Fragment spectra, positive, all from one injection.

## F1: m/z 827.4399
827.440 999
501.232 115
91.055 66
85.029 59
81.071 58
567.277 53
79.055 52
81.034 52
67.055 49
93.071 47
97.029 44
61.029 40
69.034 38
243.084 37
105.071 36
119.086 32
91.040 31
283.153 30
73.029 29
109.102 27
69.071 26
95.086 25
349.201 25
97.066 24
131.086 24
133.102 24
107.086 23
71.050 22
Likely formula C40H68O16 ([M+Na]+, ion C40H68NaO16+). Confidence 0.92. Energy setting: 27.5.
Peak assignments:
- 827.440 = C40H68NaO16+ precursor
- 567.277 = C27H44NaO11+
- 349.201 = C20H29O5+
- 243.084 = C9H16NaO6+
- 133.102 = C10H13+
- 131.086 = C10H11+
- 119.086 = C9H11+
- 109.102 = C8H13+
- 107.086 = C8H11+
- 105.071 = C8H9+
- 97.066 = C6H9O+
- 97.029 = C5H5O2+
- 95.086 = C7H11+
- 93.071 = C7H9+
- 91.055 = C7H7+
- 91.040 = C3H7O3+
- 85.029 = C4H5O2+
- 81.071 = C6H9+
- 81.034 = C5H5O+
- 79.055 = C6H7+
- 73.029 = C3H5O2+
- 71.050 = C4H7O+
- 69.071 = C5H9+
- 69.034 = C4H5O+
- 67.055 = C5H7+
- 61.029 = C2H5O2+

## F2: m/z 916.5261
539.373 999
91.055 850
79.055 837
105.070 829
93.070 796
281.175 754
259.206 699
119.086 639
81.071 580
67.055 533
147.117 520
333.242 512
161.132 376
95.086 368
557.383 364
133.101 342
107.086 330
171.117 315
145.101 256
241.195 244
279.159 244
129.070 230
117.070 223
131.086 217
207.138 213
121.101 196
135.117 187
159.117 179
Likely formula C46H74O17 ([M+NH4]+, ion C46H78NO17+). Confidence 0.92. Energy setting: 27.5.
Peak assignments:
- 557.383 = C34H53O6+
- 539.373 = C34H51O5+
- 333.242 = C21H33O3+
- 281.175 = C16H25O4+
- 279.159 = C16H23O4+
- 259.206 = C18H27O+
- 241.195 = C18H25+
- 207.138 = C13H19O2+
- 171.117 = C13H15+
- 161.132 = C12H17+
- 159.117 = C12H15+
- 147.117 = C11H15+
- 145.101 = C11H13+
- 135.117 = C10H15+
- 133.101 = C10H13+
- 131.086 = C10H11+
- 129.070 = C10H9+
- 121.101 = C9H13+
- 119.086 = C9H11+
- 117.070 = C9H9+
- 107.086 = C8H11+
- 105.070 = C8H9+
- 95.086 = C7H11+
- 93.070 = C7H9+
- 91.055 = C7H7+
- 81.071 = C6H9+
- 79.055 = C6H7+
- 67.055 = C5H7+

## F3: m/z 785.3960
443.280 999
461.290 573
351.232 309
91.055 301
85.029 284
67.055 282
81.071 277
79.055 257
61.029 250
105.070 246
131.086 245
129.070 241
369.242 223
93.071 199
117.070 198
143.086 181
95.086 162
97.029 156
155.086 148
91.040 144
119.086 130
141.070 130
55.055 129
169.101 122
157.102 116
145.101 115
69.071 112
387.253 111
Ion formula C39H61O16+; adduct and structure open. Confidence 0.99. Energy setting: 27.5.
Peak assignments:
- 461.290 = C27H41O6+
- 443.280 = C27H39O5+
- 387.253 = C24H35O4+
- 369.242 = C24H33O3+
- 351.232 = C24H31O2+
- 169.101 = C13H13+
- 157.102 = C12H13+
- 155.086 = C12H11+
- 145.101 = C11H13+
- 143.086 = C11H11+
- 141.070 = C11H9+
- 131.086 = C10H11+
- 129.070 = C10H9+
- 119.086 = C9H11+
- 117.070 = C9H9+
- 105.070 = C8H9+
- 97.029 = C5H5O2+
- 95.086 = C7H11+
- 93.071 = C7H9+
- 91.055 = C7H7+
- 91.040 = C3H7O3+
- 85.029 = C4H5O2+
- 81.071 = C6H9+
- 79.055 = C6H7+
- 69.071 = C5H9+
- 67.055 = C5H7+
- 61.029 = C2H5O2+
- 55.055 = C4H7+

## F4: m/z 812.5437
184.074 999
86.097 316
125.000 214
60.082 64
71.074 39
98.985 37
Ion formula C44H79NO10P+; adduct and structure open. Likely class: Glycerophospholipids. Confidence 0.97. Energy setting: 27.5.
Peak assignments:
- 184.074 = C5H15NO4P+
- 125.000 = C2H6O4P+
- 86.097 = C5H12N+
- 60.082 = C3H10N+

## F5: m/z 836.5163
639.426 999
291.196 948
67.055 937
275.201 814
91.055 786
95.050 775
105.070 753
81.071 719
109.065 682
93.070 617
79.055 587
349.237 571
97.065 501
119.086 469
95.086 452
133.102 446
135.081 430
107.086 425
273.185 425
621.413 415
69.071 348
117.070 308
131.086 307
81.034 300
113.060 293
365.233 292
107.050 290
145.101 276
Ion formula C45H74NO13+; adduct and structure open. Confidence 0.93. Energy setting: 27.5.
Peak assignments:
- 639.426 = C39H59O7+
- 365.233 = C21H33O5+
- 349.237 = C21H33O4+
- 291.196 = C18H27O3+
- 275.201 = C18H27O2+
- 273.185 = C18H25O2+
- 145.101 = C11H13+
- 135.081 = C9H11O+
- 133.102 = C10H13+
- 131.086 = C10H11+
- 119.086 = C9H11+
- 117.070 = C9H9+
- 113.060 = C6H9O2+
- 109.065 = C7H9O+
- 107.086 = C8H11+
- 107.050 = C7H7O+
- 105.070 = C8H9+
- 97.065 = C6H9O+
- 95.086 = C7H11+
- 95.050 = C6H7O+
- 93.070 = C7H9+
- 91.055 = C7H7+
- 81.071 = C6H9+
- 81.034 = C5H5O+
- 79.055 = C6H7+
- 69.071 = C5H9+
- 67.055 = C5H7+

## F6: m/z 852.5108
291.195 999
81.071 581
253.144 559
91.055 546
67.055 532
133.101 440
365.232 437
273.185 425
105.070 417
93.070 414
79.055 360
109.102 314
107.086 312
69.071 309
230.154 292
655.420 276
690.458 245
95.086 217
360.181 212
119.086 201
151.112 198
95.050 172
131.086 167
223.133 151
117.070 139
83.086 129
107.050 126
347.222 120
Ion formula C45H74NO14+; adduct and structure open. Confidence 0.94. Energy setting: 27.5.
Peak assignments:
- 690.458 = C39H64NO9+
- 655.420 = C39H59O8+
- 365.232 = C21H33O5+
- 360.181 = C20H26NO5+
- 347.222 = C21H31O4+
- 291.195 = C18H27O3+
- 273.185 = C18H25O2+
- 253.144 = C14H21O4+
- 230.154 = C15H20NO+
- 223.133 = C13H19O3+
- 151.112 = C10H15O+
- 133.101 = C10H13+
- 131.086 = C10H11+
- 119.086 = C9H11+
- 117.070 = C9H9+
- 109.102 = C8H13+
- 107.086 = C8H11+
- 107.050 = C7H7O+
- 105.070 = C8H9+
- 95.086 = C7H11+
- 95.050 = C6H7O+
- 93.070 = C7H9+
- 91.055 = C7H7+
- 83.086 = C6H11+
- 81.071 = C6H9+
- 79.055 = C6H7+
- 69.071 = C5H9+
- 67.055 = C5H7+

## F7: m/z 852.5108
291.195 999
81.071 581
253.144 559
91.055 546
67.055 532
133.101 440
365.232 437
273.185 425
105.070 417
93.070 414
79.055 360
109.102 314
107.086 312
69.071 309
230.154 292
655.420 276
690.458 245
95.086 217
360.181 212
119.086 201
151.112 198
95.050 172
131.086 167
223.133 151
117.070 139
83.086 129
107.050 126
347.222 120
Ion formula C45H74NO14+; adduct and structure open. Confidence 0.94. Energy setting: 27.5.
Peak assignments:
- 690.458 = C39H64NO9+
- 655.420 = C39H59O8+
- 365.232 = C21H33O5+
- 360.181 = C20H26NO5+
- 347.222 = C21H31O4+
- 291.195 = C18H27O3+
- 273.185 = C18H25O2+
- 253.144 = C14H21O4+
- 230.154 = C15H20NO+
- 223.133 = C13H19O3+
- 151.112 = C10H15O+
- 133.101 = C10H13+
- 131.086 = C10H11+
- 119.086 = C9H11+
- 117.070 = C9H9+
- 109.102 = C8H13+
- 107.086 = C8H11+
- 107.050 = C7H7O+
- 105.070 = C8H9+
- 95.086 = C7H11+
- 95.050 = C6H7O+
- 93.070 = C7H9+
- 91.055 = C7H7+
- 83.086 = C6H11+
- 81.071 = C6H9+
- 79.055 = C6H7+
- 69.071 = C5H9+
- 67.055 = C5H7+

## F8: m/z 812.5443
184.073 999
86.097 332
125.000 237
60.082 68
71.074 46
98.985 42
Ion formula C44H79NO10P+; adduct and structure open. Likely class: Glycerophospholipids. Confidence 0.97. Energy setting: 27.5.
Peak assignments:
- 184.073 = C5H15NO4P+
- 125.000 = C2H6O4P+
- 98.985 = H4O4P+
- 86.097 = C5H12N+
- 60.082 = C3H10N+

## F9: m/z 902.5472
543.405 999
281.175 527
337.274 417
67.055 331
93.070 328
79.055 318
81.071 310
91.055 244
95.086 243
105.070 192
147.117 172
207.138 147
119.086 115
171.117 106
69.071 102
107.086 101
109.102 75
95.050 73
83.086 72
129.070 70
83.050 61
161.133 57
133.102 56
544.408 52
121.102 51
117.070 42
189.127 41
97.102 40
Likely formula C46H76O16 ([M+NH4]+, ion C46H80NO16+). Confidence 0.94. Energy setting: 27.5.
Peak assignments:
- 543.405 = C34H55O5+
- 337.274 = C21H37O3+
- 281.175 = C16H25O4+
- 207.138 = C13H19O2+
- 189.127 = C13H17O+
- 171.117 = C13H15+
- 161.133 = C12H17+
- 147.117 = C11H15+
- 133.102 = C10H13+
- 129.070 = C10H9+
- 121.102 = C9H13+
- 119.086 = C9H11+
- 117.070 = C9H9+
- 109.102 = C8H13+
- 107.086 = C8H11+
- 105.070 = C8H9+
- 97.102 = C7H13+
- 95.086 = C7H11+
- 95.050 = C6H7O+
- 93.070 = C7H9+
- 91.055 = C7H7+
- 83.086 = C6H11+
- 83.050 = C5H7O+
- 81.071 = C6H9+
- 79.055 = C6H7+
- 69.071 = C5H9+
- 67.055 = C5H7+

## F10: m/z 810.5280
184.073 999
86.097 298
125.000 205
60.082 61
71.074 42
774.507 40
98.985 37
Ion formula C44H77NO10P+; adduct and structure open. Confidence 0.99. Energy setting: 27.5.
Peak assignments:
- 774.507 = C44H73NO8P+
- 184.073 = C5H15NO4P+
- 125.000 = C2H6O4P+
- 86.097 = C5H12N+
- 60.082 = C3H10N+
Ranked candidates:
- CCCCCC=CCC1C=CC(=O)C1=CC1OC1CCCC(=O)OC(COC(=O)CCCCCCCCCCCCCCC)COP(=O)(O)OCC[N+](C)(C)C as [M]+ 9%
- CCC=CCC=CC=CC(O)CCCCCCCC(=O)OCC(COP(=O)(O)OCC[N+](C)(C)C)OC(=O)CCCCCCCCc1oc(CCC)c(C)c1C as [M+H]+ 5%
- CCC=CCC=CC=CC(O)CCCCCCCC(=O)OC(COC(=O)CCCCCCCCc1oc(CCC)c(C)c1C)COP(=O)(O)OCC[N+](C)(C)C as [M+H]+ 4%
- CCC=CCC(O)C=CC=CCCCCCCCC(=O)OCC(COP(=O)(O)OCC[N+](C)(C)C)OC(=O)CCCCCCCCc1oc(CCC)c(C)c1C as [M+H]+ 3%
- something else 79%

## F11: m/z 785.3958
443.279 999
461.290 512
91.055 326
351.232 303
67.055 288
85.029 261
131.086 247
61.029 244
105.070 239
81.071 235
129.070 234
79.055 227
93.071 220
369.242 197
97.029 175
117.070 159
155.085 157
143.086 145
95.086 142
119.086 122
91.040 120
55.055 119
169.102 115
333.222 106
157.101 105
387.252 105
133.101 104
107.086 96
Ion formula C39H61O16+; adduct and structure open. Confidence 0.99. Energy setting: 27.5.
Peak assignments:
- 461.290 = C27H41O6+
- 443.279 = C27H39O5+
- 369.242 = C24H33O3+
- 351.232 = C24H31O2+
- 333.222 = C24H29O+
- 169.102 = C13H13+
- 157.101 = C12H13+
- 155.085 = C12H11+
- 143.086 = C11H11+
- 133.101 = C10H13+
- 131.086 = C10H11+
- 129.070 = C10H9+
- 119.086 = C9H11+
- 117.070 = C9H9+
- 107.086 = C8H11+
- 105.070 = C8H9+
- 97.029 = C5H5O2+
- 95.086 = C7H11+
- 93.071 = C7H9+
- 91.055 = C7H7+
- 91.040 = C3H7O3+
- 85.029 = C4H5O2+
- 81.071 = C6H9+
- 79.055 = C6H7+
- 67.055 = C5H7+
- 61.029 = C2H5O2+
- 55.055 = C4H7+

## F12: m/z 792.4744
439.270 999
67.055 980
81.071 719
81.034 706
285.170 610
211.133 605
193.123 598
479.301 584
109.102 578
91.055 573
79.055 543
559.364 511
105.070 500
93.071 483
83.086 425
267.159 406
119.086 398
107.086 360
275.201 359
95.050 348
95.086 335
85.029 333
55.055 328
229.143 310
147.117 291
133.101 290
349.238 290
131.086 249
Likely formula C39H66O15 ([M+NH4]+, ion C39H70NO15+). Confidence 0.93. Energy setting: 27.5.
Peak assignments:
- 479.301 = C27H43O7+
- 439.270 = C24H39O7+
- 349.238 = C21H33O4+
- 285.170 = C15H25O5+
- 275.201 = C18H27O2+
- 267.159 = C15H23O4+
- 229.143 = C12H21O4+
- 211.133 = C12H19O3+
- 193.123 = C12H17O2+
- 147.117 = C11H15+
- 133.101 = C10H13+
- 131.086 = C10H11+
- 119.086 = C9H11+
- 109.102 = C8H13+
- 107.086 = C8H11+
- 105.070 = C8H9+
- 95.086 = C7H11+
- 95.050 = C6H7O+
- 93.071 = C7H9+
- 91.055 = C7H7+
- 85.029 = C4H5O2+
- 83.086 = C6H11+
- 81.071 = C6H9+
- 81.034 = C5H5O+
- 79.055 = C6H7+
- 67.055 = C5H7+
- 55.055 = C4H7+

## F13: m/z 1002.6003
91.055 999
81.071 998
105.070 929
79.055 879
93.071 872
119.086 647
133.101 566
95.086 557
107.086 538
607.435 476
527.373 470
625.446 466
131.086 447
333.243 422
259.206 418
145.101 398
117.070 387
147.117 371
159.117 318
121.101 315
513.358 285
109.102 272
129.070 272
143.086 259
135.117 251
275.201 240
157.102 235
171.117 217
Ion formula probably C51H88NO18+. Confidence 0.63. Energy setting: 27.5.
Peak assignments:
- 625.446 = C39H61O6+
- 513.358 = C32H49O5+
- 333.243 = C21H33O3+
- 275.201 = C18H27O2+
- 259.206 = C18H27O+
- 171.117 = C13H15+
- 159.117 = C12H15+
- 157.102 = C12H13+
- 147.117 = C11H15+
- 145.101 = C11H13+
- 143.086 = C11H11+
- 135.117 = C10H15+
- 133.101 = C10H13+
- 131.086 = C10H11+
- 129.070 = C10H9+
- 121.101 = C9H13+
- 119.086 = C9H11+
- 117.070 = C9H9+
- 109.102 = C8H13+
- 107.086 = C8H11+
- 105.070 = C8H9+
- 95.086 = C7H11+
- 93.071 = C7H9+
- 91.055 = C7H7+
- 81.071 = C6H9+
- 79.055 = C6H7+

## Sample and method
Species named by the depositors: Saraca dives
Mass spectrometer: Q Exactive
Data set: Reference metabolome of Saraca dives, several tissues, redundant spectra removed
